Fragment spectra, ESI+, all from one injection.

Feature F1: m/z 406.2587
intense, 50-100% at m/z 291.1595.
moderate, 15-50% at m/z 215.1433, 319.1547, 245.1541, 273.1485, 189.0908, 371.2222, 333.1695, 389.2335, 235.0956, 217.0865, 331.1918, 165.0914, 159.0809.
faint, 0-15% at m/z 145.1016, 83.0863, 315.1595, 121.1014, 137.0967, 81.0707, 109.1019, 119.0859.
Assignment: Ion C23H36NO5+, likely [M+NH4]+ of C23H32O5; structure open. It comes off at 643 s.
Peak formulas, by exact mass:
- 81.0707: C6H9+
- 83.0863: C6H11+
- 109.1019: C8H13+
- 119.0859: C9H11+
- 121.1014: C9H13+
- 137.0967: C9H13O+
- 145.1016: C11H13+
- 159.0809: C11H11O+
- 165.0914: C10H13O2+
- 189.0908: C12H13O2+
- 215.1433: C15H19O+ (loss of C8H17NO4)
- 217.0865: C13H13O3+ (loss of C10H23NO2)
- 245.1541: C16H21O2+ (loss of C7H15NO3)
- 291.1595: C17H23O4+ (loss of C6H13NO)
- 319.1547: C18H23O5+ (loss of C5H13N)
- 331.1918: C20H27O4+ (loss of C3H9NO)
- 371.2222: C23H31O4+ (loss of H2O + NH3)
- 389.2335: C23H33O5+ (loss of NH3)

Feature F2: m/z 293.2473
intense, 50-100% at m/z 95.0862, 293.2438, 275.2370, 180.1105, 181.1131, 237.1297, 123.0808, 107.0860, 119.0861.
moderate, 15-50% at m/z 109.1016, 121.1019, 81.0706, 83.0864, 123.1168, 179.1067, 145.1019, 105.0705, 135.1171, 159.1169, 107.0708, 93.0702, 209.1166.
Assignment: Ion C19H33O2+, likely [M+H]+ of C19H32O2; structure open. It comes off at 653 s.
Peak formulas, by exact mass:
- 81.0706: C6H9+
- 83.0864: C6H11+
- 93.0702: C7H9+
- 95.0862: C7H11+ (loss of C12H22O2)
- 105.0705: C8H9+ (loss of C11H24O2)
- 107.0860: C8H11+ (loss of C11H22O2)
- 109.1016: C8H13+ (loss of C11H20O2)
- 119.0861: C9H11+ (loss of C10H22O2)
- 121.1019: C9H13+ (loss of C10H20O2)
- 123.0808: C8H11O+ (loss of C11H22O)
- 123.1168: C9H15+ (loss of C10H18O2)
- 135.1171: C10H15+ (loss of C9H18O2)
- 145.1019: C11H13+ (loss of C8H20O2)
- 159.1169: C12H15+ (loss of C7H18O2)
- 179.1067: C11H15O2+ (loss of C8H18)
- 275.2370: C19H31O+ (loss of H2O)
Possible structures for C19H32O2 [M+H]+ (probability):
- Androstane-3,17-diol, CC12CCC3C(CCC4CC(O)CCC43C)C1CCC2O (0.45)
- not listed (0.55)

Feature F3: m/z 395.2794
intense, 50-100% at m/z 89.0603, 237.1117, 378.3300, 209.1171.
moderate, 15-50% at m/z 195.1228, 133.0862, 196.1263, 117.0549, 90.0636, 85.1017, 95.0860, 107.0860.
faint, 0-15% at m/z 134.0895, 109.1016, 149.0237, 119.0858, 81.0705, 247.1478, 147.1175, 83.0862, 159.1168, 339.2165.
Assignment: Ion C23H39O5+, likely [M+H]+ of C23H38O5; structure open. It comes off at 657 s.
Peak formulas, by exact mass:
- 81.0705: C6H9+
- 83.0862: C6H11+
- 85.1017: C6H13+
- 95.0860: C7H11+
- 107.0860: C8H11+
- 109.1016: C8H13+
- 117.0549: C5H9O3+
- 119.0858: C9H11+
- 147.1175: C11H15+
- 149.0237: C8H5O3+
- 159.1168: C12H15+
- 195.1228: C8H19O5+
- 196.1263: C15H16+•
- 209.1171: C12H17O3+ (loss of C11H22O2)

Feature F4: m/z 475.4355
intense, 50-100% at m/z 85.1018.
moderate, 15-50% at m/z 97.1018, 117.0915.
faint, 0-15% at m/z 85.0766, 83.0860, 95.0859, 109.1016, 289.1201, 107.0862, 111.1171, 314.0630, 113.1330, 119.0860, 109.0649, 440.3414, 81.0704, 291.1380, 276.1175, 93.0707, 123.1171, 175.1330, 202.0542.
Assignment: The ion is C28H59O5+. Another ion of the same compound would help confirm this. It comes off at 678 s.
Peak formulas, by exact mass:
- 81.0704: C6H9+
- 83.0860: C6H11+
- 85.1018: C6H13+
- 93.0707: C7H9+
- 95.0859: C7H11+
- 97.1018: C7H13+
- 107.0862: C8H11+
- 109.0649: C7H9O+
- 109.1016: C8H13+
- 111.1171: C8H15+
- 113.1330: C8H17+
- 117.0915: C6H13O2+
- 119.0860: C9H11+
- 123.1171: C9H15+
- 175.1330: C9H19O3+

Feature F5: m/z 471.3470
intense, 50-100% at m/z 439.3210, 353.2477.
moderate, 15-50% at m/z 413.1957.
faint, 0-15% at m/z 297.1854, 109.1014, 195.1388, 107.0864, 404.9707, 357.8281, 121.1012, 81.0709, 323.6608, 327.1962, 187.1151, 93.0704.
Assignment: The ion is C30H47O4+. It comes off at 704 s.
Peak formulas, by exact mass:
- 81.0709: C6H9+
- 93.0704: C7H9+
- 107.0864: C8H11+
- 109.1014: C8H13+
- 121.1012: C9H13+
- 195.1388: C12H19O2+
- 297.1854: C20H25O2+ (loss of C10H22O2)
- 327.1962: C21H27O3+ (loss of C9H20O)
- 353.2477: C24H33O2+ (loss of C6H14O2)
- 439.3210: C29H43O3+ (loss of CH4O)

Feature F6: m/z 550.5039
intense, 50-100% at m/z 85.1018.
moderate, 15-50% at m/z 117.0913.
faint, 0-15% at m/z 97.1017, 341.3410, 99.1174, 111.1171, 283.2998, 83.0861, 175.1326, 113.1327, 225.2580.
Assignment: Ion C31H68NO6+, likely [M+NH4]+ of C31H64O6; structure open. It comes off at 719 s.
Peak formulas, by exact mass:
- 83.0861: C6H11+
- 85.1018: C6H13+
- 97.1017: C7H13+
- 99.1174: C7H15+
- 111.1171: C8H15+
- 113.1327: C8H17+
- 117.0913: C6H13O2+
- 175.1326: C9H19O3+
- 225.2580: C16H33+
- 283.2998: C19H39O+
Possible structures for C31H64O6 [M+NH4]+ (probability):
- CCCCCCCCCCCCCCCCOCC(C)OCC(C)OCC(C)OCC(C)OCC(C)O (in silico) (0.19)
- not listed (0.81)

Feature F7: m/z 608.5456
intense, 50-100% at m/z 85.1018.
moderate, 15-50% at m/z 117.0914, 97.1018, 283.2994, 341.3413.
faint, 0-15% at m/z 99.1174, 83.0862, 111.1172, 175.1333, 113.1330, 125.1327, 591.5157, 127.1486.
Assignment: Ion C34H74NO7+, likely [M+NH4]+ of C34H70O7; structure open. Class: Organooxygen compounds. It comes off at 749 s.
Peak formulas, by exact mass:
- 83.0862: C6H11+
- 85.1018: C6H13+
- 97.1018: C7H13+
- 99.1174: C7H15+
- 111.1172: C8H15+
- 113.1330: C8H17+
- 117.0914: C6H13O2+
- 125.1327: C9H17+
- 127.1486: C9H19+
- 175.1333: C9H19O3+
Possible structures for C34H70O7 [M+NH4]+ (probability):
- CCCCCCCCCCCCCCCCOCC(C)OCC(C)OCC(C)OCC(C)OCC(C)OCC(C)O (in silico) (0.21)
- not listed (0.79)

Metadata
Source given for the study: environmental samples
MS platform: Q Exactive
Study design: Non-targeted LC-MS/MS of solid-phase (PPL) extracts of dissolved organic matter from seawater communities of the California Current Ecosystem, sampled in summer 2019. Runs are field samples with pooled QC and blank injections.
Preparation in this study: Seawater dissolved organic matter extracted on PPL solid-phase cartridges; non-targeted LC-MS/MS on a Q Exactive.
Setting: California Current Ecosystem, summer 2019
Extract: PPL solid-phase extraction
Material: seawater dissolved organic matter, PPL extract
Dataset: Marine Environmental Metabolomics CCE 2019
